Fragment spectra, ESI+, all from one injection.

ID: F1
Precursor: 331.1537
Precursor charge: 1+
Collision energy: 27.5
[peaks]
98.9846(6)
107.0494(4)
109.1013(4) C8H13+
123.1167(3)
135.0440(10) C8H7O2+
163.0388(13) C9H7O3+
191.0336(100) C10H7O4+
192.0372(3)
205.0495(6) C11H9O4+
261.1119(11) C15H17O4+ (loss of C4H6O)
313.1432(9) C19H21O4+ (loss of H2O)
331.1535(16) C19H23O5+ (precursor)
-> Ion formula C19H23O5+; adduct and structure open.

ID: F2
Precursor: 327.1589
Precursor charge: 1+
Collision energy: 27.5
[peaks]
91.0547(5) C7H7+
98.9846(63)
103.0546(20) C8H7+
105.0702(9) C8H9+
121.0649(7) C8H9O+
122.0363(7)
131.0492(26) C9H7O+
133.0648(35) C9H9O+
135.0805(10) C9H11O+
137.0596(100) C8H9O2+
145.0648(8) C10H9O+
151.0753(12) C9H11O2+
163.0753(56) C10H11O2+
174.9923(8)
175.0754(4)
263.1064(4) C18H15O2+ (loss of C2H8O2)
295.1322(10) C19H19O3+ (loss of CH4O)
327.1586(7) C20H23O4+ (precursor)
-> Ion formula C20H23O4+; adduct and structure open.
Chance of each structure: Secoisolariciresinol, COc1cc(CC(CO)C(CO)Cc2ccc(O)c(OC)c2)ccc1O as [M+H-2H2O]+ (0.30); COc1ccc2c(c1)CC(C1COc3ccc(OC)cc3C1)CO2 as [M+H]+ (0.03); none of these (0.67)

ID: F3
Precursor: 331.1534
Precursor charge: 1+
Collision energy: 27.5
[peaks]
98.9845(18)
107.0494(4) C7H7O+
109.1015(4)
135.0439(10) C8H7O2+
163.0388(13) C9H7O3+
191.0336(100) C10H7O4+
192.0371(4)
205.0493(8) C11H9O4+
261.1118(12) C15H17O4+ (loss of C4H6O)
313.1432(10) C19H21O4+ (loss of H2O)
331.1532(19) C19H23O5+ (precursor)
-> Ion formula C19H23O5+; adduct and structure open.

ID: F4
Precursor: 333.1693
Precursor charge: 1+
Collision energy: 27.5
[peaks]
69.0706(4)
70.0659(5)
98.9845(13)
107.0495(4)
135.0441(7) C8H7O2+
146.1173(3)
163.0387(11) C9H7O3+
191.0336(100) C10H7O4+
192.0373(4)
205.0493(11) C11H9O4+
219.0653(4) C12H11O4+
228.2322(5)
233.0814(7) C13H13O4+
247.0965(5) C14H15O4+ (loss of C5H10O)
259.0966(8) C15H15O4+ (loss of C4H10O)
272.2567(8)
315.1588(12) C19H23O4+ (loss of H2O)
-> Likely formula C19H24O5 ([M+H]+, ion C19H25O5+).

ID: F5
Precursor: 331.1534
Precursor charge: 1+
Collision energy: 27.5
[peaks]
91.0547(28) C7H7+
98.9845(17)
119.0492(21) C8H7O+
129.0699(16) C10H9+
137.0596(81) C8H9O2+
149.0597(14) C9H9O2+
151.0751(100) C9H11O2+
161.0597(14) C10H9O2+
163.0751(24) C10H11O2+
167.0852(18) C13H11+
189.0908(33) C12H13O2+
195.0802(26) C14H11O+
227.1063(31) C15H15O2+
253.0856(14) C16H13O3+ (loss of C3H10O2)
253.1220(17) C17H17O2+ (loss of C2H6O3)
255.1012(30) C16H15O3+ (loss of C3H8O2)
285.1114(19) C17H17O4+ (loss of C2H6O)
287.1271(42) C17H19O4+ (loss of C2H4O)
-> Ion formula C19H23O5+; adduct and structure open.

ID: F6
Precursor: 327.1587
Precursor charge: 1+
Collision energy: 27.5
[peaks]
95.0860(4)
109.1014(8) C8H13+
121.0649(7) C8H9O+
121.1013(3)
162.0310(13) C9H6O3+•
190.0258(22) C10H6O4+•
205.0493(100) C11H9O4+
219.0648(7) C12H11O4+
233.0808(4)
327.1588(12) C20H23O4+ (precursor)
-> Ion formula C20H23O4+; adduct and structure open.

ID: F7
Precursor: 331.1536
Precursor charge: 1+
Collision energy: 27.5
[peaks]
91.0546(32) C7H7+
98.9845(18)
119.0492(20) C8H7O+
129.0699(15) C10H9+
137.0595(79) C8H9O2+
149.0595(15) C9H9O2+
151.0752(100) C9H11O2+
157.0647(14) C11H9O+
163.0751(21) C10H11O2+
167.0854(15) C13H11+
189.0908(35) C12H13O2+
195.0802(27) C14H11O+
227.1060(30) C15H15O2+
253.0858(15) C16H13O3+ (loss of C3H10O2)
253.1223(15) C17H17O2+ (loss of C2H6O3)
255.1012(32) C16H15O3+ (loss of C3H8O2)
285.1118(21) C17H17O4+ (loss of C2H6O)
287.1272(38) C17H19O4+ (loss of C2H4O)
-> Ion formula C19H23O5+; adduct and structure open.

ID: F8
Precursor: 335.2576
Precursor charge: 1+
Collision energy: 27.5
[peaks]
55.0550(26) C4H7+
57.0343(25) C3H5O+
67.0550(96) C5H7+
69.0706(23) C5H9+
79.0548(51) C6H7+
81.0705(90) C6H9+
91.0547(24) C7H7+
93.0703(57) C7H9+
95.0859(71) C7H11+
105.0702(18) C8H9+
107.0857(26) C8H11+
109.1014(28) C8H13+
119.0856(11) C9H11+
121.1013(21) C9H13+
131.0856(11) C10H11+
133.1012(12) C10H13+
135.1168(15) C10H15+
335.2574(100) C21H35O3+ (precursor)
-> Ion formula C21H35O3+; adduct and structure open.

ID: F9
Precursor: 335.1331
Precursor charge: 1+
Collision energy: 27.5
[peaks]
67.0549(3)
69.0342(16) C4H5O+
71.0498(54) C4H7O+
81.0339(3)
85.0289(9) C4H5O2+
85.0653(11) C5H9O+
95.0495(4)
97.0287(6) C5H5O2+
113.0599(13) C6H9O2+
127.0389(8) C6H7O3+
127.0754(25) C7H11O2+
131.0703(12) C6H11O3+
145.0857(100) C7H13O3+
174.0548(10)
317.1131(6)
-> Ion formula C14H23O9+; adduct and structure open.

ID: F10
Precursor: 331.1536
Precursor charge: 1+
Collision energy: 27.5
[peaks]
91.0547(31) C7H7+
98.9845(14)
119.0492(21) C8H7O+
129.0698(17) C10H9+
137.0595(82) C8H9O2+
149.0598(15) C9H9O2+
151.0752(100) C9H11O2+
161.0597(16) C10H9O2+
163.0751(20) C10H11O2+
167.0855(19) C13H11+
189.0907(31) C12H13O2+
195.0802(31) C14H11O+
227.1063(29) C15H15O2+
253.0854(13) C16H13O3+ (loss of C3H10O2)
253.1218(16) C17H17O2+ (loss of C2H6O3)
255.1011(30) C16H15O3+ (loss of C3H8O2)
285.1116(19) C17H17O4+ (loss of C2H6O)
287.1270(42) C17H19O4+ (loss of C2H4O)
-> Ion formula C19H23O5+; adduct and structure open.

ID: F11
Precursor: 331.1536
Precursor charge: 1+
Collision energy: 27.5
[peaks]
98.9846(6)
107.0493(4)
109.1013(4)
135.0439(10) C8H7O2+
163.0388(13) C9H7O3+
191.0336(100) C10H7O4+
205.0492(7) C11H9O4+
233.0803(3)
261.1119(12) C15H17O4+ (loss of C4H6O)
313.1428(9) C19H21O4+ (loss of H2O)
331.1534(17) C19H23O5+ (precursor)
-> Ion formula C19H23O5+; adduct and structure open.

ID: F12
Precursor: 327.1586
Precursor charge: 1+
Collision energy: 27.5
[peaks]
98.9845(5)
109.1014(7) C8H13+
121.0650(6) C8H9O+
121.1013(4)
162.0310(12) C9H6O3+•
190.0258(20) C10H6O4+•
205.0494(100) C11H9O4+
219.0649(7) C12H11O4+
233.0805(3)
327.1588(13) C20H23O4+ (precursor)
-> Ion formula C20H23O4+; adduct and structure open. Likely class: Coumarins and derivatives.

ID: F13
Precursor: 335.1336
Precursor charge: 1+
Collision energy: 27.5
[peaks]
69.0342(13) C4H5O+
71.0498(46) C4H7O+
81.0340(6) C5H5O+
81.0705(5) C6H9+
85.0291(7) C4H5O2+
85.0653(11) C5H9O+
93.0701(6) C7H9+
95.0496(6) C6H7O+
95.0860(5) C7H11+
97.0288(8) C5H5O2+
100.1126(5)
107.0861(5) C8H11+
109.1016(5) C8H13+
113.0599(10) C6H9O2+
127.0392(5) C6H7O3+
127.0754(28) C7H11O2+
131.0702(9) C6H11O3+
145.0858(100) C7H13O3+
-> Ion formula C14H23O9+; adduct and structure open.

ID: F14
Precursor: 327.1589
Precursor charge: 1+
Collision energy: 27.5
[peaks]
67.0550(6) C5H7+
81.0705(17) C6H9+
98.9846(18)
109.1015(11) C8H13+
121.0650(5) C8H9O+
131.0491(7) C9H7O+
159.0440(4) C10H7O2+
162.0310(10) C9H6O3+•
190.0258(22) C10H6O4+•
205.0494(100) C11H9O4+
206.0525(3)
219.0650(19) C12H11O4+
233.0812(5) C13H13O4+ (loss of C7H10)
247.0964(15) C14H15O4+ (loss of C6H8)
271.0961(30) C16H15O4+ (loss of C4H8)
285.1115(6) C17H17O4+ (loss of C3H6)
327.1588(25) C20H23O4+ (precursor)
-> Ion formula C20H23O4+; adduct and structure open. Likely class: Coumarins and derivatives.

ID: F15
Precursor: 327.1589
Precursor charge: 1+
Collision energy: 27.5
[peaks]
95.0860(4) C7H11+
98.9846(15)
109.1015(7) C8H13+
121.0650(5) C8H9O+
121.1013(4)
149.0595(3)
162.0311(12) C9H6O3+•
190.0260(18) C10H6O4+•
205.0495(100) C11H9O4+
206.0529(4)
219.0651(6) C12H11O4+
271.0962(4)
327.1591(12) C20H23O4+ (precursor)
-> Ion formula C20H23O4+; adduct and structure open. Likely class: Coumarins and derivatives.

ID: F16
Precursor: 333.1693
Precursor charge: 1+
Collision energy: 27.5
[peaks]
81.0705(5) C6H9+
165.0545(100) C9H9O3+
193.0494(24) C10H9O4+
211.0598(37) C10H11O5+
220.0363(4)
231.1012(4)
235.0598(17) C12H11O5+ (loss of C7H14)
287.1638(18) C18H23O3+ (loss of CH2O2)
333.1689(3) C19H25O5+ (precursor)
-> Ion formula C19H25O5+; adduct and structure open.

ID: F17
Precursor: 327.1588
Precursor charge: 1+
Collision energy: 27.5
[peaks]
67.0550(3)
81.0704(3)
95.0859(4) C7H11+
98.9845(19)
109.1014(9) C8H13+
121.0649(7) C8H9O+
131.0491(3)
149.0597(4)
162.0310(13) C9H6O3+•
190.0258(20) C10H6O4+•
205.0494(100) C11H9O4+
206.0528(5)
219.0647(9) C12H11O4+
233.0808(3)
271.0963(3)
327.1583(17) C20H23O4+ (precursor)
-> Ion formula C20H23O4+; adduct and structure open. Likely class: Coumarins and derivatives.

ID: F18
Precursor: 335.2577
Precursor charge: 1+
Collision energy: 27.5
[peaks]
55.0550(25) C4H7+
57.0343(26) C3H5O+
67.0549(100) C5H7+
69.0706(25) C5H9+
79.0548(52) C6H7+
81.0704(82) C6H9+
83.0861(9) C6H11+
91.0547(28) C7H7+
93.0703(52) C7H9+
95.0496(8) C6H7O+
95.0859(62) C7H11+
105.0701(16) C8H9+
107.0857(23) C8H11+
109.1014(21) C8H13+
119.0857(10) C9H11+
121.1012(19) C9H13+
135.1167(12) C10H15+
335.2573(73) C21H35O3+ (precursor)
-> Ion formula C21H35O3+; adduct and structure open.

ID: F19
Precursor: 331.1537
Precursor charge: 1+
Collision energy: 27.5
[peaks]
91.0547(36) C7H7+
98.9845(39)
119.0492(19) C8H7O+
129.0701(17) C10H9+
137.0596(79) C8H9O2+
151.0752(100) C9H11O2+
157.0648(16) C11H9O+
163.0751(25) C10H11O2+
165.0701(16) C13H9+
167.0853(19) C13H11+
189.0908(34) C12H13O2+
195.0802(25) C14H11O+
227.1064(29) C15H15O2+
253.0855(17) C16H13O3+ (loss of C3H10O2)
253.1217(15) C17H17O2+ (loss of C2H6O3)
255.1012(36) C16H15O3+ (loss of C3H8O2)
285.1111(19) C17H17O4+ (loss of C2H6O)
287.1274(42) C17H19O4+ (loss of C2H4O)
-> Ion formula C19H23O5+; adduct and structure open.

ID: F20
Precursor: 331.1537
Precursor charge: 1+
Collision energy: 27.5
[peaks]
95.0859(4) C7H11+
98.9845(14)
121.0648(4) C8H9O+
131.0491(4) C9H7O+
162.0308(6)
190.0257(15) C10H6O4+•
205.0493(100) C11H9O4+
206.0525(4)
219.0648(17) C12H11O4+
275.0908(4)
313.1428(14) C19H21O4+ (loss of H2O)
-> Ion formula C19H23O5+; adduct and structure open. Likely class: Coumarins and derivatives.

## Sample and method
Source given for the study: Clematis chinensis
MS platform: Q Exactive
Dataset: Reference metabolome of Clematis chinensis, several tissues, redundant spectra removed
